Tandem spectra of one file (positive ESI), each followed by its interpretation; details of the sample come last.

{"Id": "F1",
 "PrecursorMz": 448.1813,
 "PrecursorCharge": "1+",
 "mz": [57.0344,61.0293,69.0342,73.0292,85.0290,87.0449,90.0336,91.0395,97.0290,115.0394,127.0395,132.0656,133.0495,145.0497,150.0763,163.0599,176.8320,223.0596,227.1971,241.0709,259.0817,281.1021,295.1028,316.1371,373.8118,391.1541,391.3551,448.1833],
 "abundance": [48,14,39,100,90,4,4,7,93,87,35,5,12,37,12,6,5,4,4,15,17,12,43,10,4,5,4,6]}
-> Assigned ions: 97.0290 C5H5O2+, 73.0292 C3H5O2+. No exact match. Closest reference: Glucopyranoside, 2-phenylethyl 2-O-beta-D-xylopyranosyl-, OCC1OC(OCCc2ccccc2)C(OC2OCC(O)C(O)C2O)C(O)C1O ([M+NH4]+ 434.2021), shifted by +13.9793 (+O -H2). (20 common, 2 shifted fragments) Likely C19H26O11, observed as [M+NH4]+. Most simply CH2 oxidized to a carbonyl, position undetermined. The scaffold is a hypothesis. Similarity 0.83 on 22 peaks.

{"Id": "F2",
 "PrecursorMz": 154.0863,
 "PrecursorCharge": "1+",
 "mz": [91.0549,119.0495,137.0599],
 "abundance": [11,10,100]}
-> Fragment formulas: 137.0599 C8H9O2+, 119.0495 C8H7O+, 91.0549 C7H7+. The ion is C8H12NO2+. Confidence 1.00.

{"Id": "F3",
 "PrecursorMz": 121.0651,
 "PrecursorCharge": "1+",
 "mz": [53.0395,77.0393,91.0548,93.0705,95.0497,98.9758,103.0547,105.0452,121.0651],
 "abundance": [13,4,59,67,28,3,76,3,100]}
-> The ion is C8H9O+. Confidence 1.00.

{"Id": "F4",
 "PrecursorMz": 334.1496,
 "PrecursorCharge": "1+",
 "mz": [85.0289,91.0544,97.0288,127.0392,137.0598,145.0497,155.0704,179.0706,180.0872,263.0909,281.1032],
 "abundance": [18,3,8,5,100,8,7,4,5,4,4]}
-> Main product ions: 145.0497 C6H9O4+, 137.0598 C8H9O2+, 97.0288 C5H5O2+, 85.0289 C4H5O2+. C14H24NO8+; most likely C14H20O8 as [M+NH4]+. No structure assigned. Class: Organooxygen compounds. Confidence 0.97.
Possible structures for C14H20O8 [M+NH4]+ (probability): 2-Hydroxy-4-(2-hydroxyethyl)phenyl-beta-D-glucopyranoside, OCCc1ccc(OC2OC(CO)C(O)C(O)C2O)c(O)c1: 20%; Cimidahurinine, OCCc1ccc(O)c(OC2OC(CO)C(O)C(O)C2O)c1: 9%; something else: 71%

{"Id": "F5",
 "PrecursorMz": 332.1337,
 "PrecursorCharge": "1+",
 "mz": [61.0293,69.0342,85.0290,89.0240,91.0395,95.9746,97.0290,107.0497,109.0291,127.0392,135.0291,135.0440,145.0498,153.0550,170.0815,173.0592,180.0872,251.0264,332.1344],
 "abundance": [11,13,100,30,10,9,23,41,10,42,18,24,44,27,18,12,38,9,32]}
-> The ion is C14H22NO8+. Class: Organooxygen compounds. Confidence 1.00.

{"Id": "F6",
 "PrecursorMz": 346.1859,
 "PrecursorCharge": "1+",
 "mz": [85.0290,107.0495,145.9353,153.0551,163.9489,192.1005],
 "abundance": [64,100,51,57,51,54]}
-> C16H28NO7+; most likely C16H24O7 as [M+NH4]+. No structure assigned. Confidence 0.92.
Possible structures for C16H24O7 [M+NH4]+ (probability): Rhododendrin, CC(CCc1ccc(O)cc1)OC1OC(CO)C(O)C(O)C1O: 44%; CC(O)CCc1ccc(OC2OC(CO)C(O)C(O)C2O)cc1: 18%; something else: 38%

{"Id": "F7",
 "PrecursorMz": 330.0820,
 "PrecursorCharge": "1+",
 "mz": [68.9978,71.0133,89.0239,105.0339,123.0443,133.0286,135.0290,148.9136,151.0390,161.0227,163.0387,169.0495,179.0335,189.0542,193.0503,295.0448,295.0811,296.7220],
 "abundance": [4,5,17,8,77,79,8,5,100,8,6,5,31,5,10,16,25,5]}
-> The ion is C13H16NO9+. Confidence 0.99.

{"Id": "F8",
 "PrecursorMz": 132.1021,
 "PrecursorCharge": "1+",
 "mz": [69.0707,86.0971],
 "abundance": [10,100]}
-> Main product ions: 86.0971 C5H12N+, 69.0707 C5H9+. C6H14NO2+; most likely C6H13NO2 as [M+H]+. No structure assigned. Class: Carboxylic acids and derivatives. Confidence 0.94.
Possible structures for C6H13NO2 [M+H]+ (probability): Leucine, CC(C)CC(N)C(=O)O: 48%; Isoleucine, CCC(C)C(N)C(=O)O: 8%; Norleucine, CCCCC(N)C(=O)O: 3%; something else: 41%

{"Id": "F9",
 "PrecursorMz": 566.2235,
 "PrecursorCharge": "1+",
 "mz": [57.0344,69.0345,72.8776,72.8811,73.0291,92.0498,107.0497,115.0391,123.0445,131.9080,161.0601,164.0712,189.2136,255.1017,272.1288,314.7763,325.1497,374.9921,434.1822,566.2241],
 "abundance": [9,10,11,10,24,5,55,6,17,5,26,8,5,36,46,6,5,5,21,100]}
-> C27H36NO12+; most likely C27H35NO12 as [M+H]+. No structure assigned. Class: Isoquinolines and derivatives. Confidence 0.96.

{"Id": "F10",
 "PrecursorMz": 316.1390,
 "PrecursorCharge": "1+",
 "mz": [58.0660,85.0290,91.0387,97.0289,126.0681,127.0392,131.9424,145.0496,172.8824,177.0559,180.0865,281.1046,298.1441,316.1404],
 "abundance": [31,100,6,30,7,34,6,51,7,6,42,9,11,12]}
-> Fragments: 180.0865 C6H14NO5+, 145.0496 C6H9O4+, 85.0290 C4H5O2+. The ion is C14H22NO7+. Class: Organooxygen compounds. Confidence 1.00.

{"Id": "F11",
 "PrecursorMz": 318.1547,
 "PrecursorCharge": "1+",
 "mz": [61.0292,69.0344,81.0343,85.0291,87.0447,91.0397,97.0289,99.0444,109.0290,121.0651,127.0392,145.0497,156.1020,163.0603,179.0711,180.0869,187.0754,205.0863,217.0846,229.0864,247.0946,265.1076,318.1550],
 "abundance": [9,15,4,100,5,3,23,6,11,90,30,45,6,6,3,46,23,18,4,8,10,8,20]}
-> The ion is C14H24NO7+. Class: Organooxygen compounds. Confidence 1.00.

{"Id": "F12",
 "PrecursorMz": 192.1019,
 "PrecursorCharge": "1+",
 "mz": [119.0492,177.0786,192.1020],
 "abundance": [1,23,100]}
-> The ion is C11H14NO2+. Confidence 0.99.

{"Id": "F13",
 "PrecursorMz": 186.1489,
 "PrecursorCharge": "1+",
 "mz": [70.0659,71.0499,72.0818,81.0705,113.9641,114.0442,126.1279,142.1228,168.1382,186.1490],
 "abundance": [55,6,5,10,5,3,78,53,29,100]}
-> Fragments: 142.1228 C8H16NO+, 126.1279 C8H16N+, 70.0659 C4H8N+. C10H20NO2+; most likely C10H19NO2 as [M+H]+. No structure assigned. Confidence 0.91.
Possible structures for C10H19NO2 [M+H]+ (probability): N-(7-oxooctyl)acetamide, CC(=O)CCCCCCNC(C)=O: 11%; something else: 89%

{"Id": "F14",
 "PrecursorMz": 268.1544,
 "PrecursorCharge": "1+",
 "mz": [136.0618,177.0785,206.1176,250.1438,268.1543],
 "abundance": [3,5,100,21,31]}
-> Best ion formula, uncertain: C14H22NO4+. Confidence 0.67.

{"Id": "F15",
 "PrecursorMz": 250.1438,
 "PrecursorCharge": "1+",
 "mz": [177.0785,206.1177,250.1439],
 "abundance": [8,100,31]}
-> The ion is C14H20NO3+. Confidence 0.99.

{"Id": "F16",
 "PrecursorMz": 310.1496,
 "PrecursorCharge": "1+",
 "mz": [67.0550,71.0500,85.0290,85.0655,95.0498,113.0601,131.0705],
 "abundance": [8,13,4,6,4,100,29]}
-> C12H24NO8+; most likely C12H20O8 as [M+NH4]+. No structure assigned. Confidence 0.95.

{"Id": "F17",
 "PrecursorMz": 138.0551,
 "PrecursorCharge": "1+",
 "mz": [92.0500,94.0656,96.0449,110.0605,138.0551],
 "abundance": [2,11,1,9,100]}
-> The ion is C7H8NO2+. Class: Pyridines and derivatives. Confidence 1.00.

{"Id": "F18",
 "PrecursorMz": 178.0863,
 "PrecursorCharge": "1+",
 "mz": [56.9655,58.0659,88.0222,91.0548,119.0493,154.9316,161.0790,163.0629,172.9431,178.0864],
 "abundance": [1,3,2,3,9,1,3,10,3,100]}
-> The ion is C10H12NO2+. Confidence 0.96.

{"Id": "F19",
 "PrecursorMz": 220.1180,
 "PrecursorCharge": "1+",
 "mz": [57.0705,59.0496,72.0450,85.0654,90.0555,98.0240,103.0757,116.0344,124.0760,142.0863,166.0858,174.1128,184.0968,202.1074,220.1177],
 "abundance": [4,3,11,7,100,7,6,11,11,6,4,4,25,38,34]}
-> Putatively pantothenic acid (C9H17NO5, [M+H]+): CC(C)(CO)C(O)C(=O)NCCC(=O)O. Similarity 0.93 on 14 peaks.

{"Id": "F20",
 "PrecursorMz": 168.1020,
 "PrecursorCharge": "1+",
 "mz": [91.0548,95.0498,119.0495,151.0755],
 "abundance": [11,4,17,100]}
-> Peaks explained: 151.0755 C9H11O2+, 119.0495 C8H7O+. The ion is C9H14NO2+. Class: Phenols. Confidence 1.00.

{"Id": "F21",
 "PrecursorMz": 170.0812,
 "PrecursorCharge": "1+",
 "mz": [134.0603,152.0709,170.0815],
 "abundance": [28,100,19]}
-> Assigned ions: 152.0709 C8H10NO2+, 134.0603 C8H8NO+. Best structure, with high confidence: pyridoxine, Cc1ncc(CO)c(CO)c1O (C8H11NO3, [M+H]+). Class: Pyridines and derivatives. Confidence 0.91.
Possible structures for C8H11NO3 [M+H]+ (probability): pyridoxine, Cc1ncc(CO)c(CO)c1O: 91%; something else: 9%

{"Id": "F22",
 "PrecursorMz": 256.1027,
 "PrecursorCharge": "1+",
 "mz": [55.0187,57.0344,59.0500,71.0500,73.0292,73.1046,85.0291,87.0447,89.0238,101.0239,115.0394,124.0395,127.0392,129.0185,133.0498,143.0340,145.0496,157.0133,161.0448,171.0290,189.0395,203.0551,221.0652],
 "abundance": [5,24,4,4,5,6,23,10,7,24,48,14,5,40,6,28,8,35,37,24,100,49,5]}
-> C8H18NO8+; most likely C8H14O8 as [M+NH4]+. No structure assigned. Confidence 0.99.
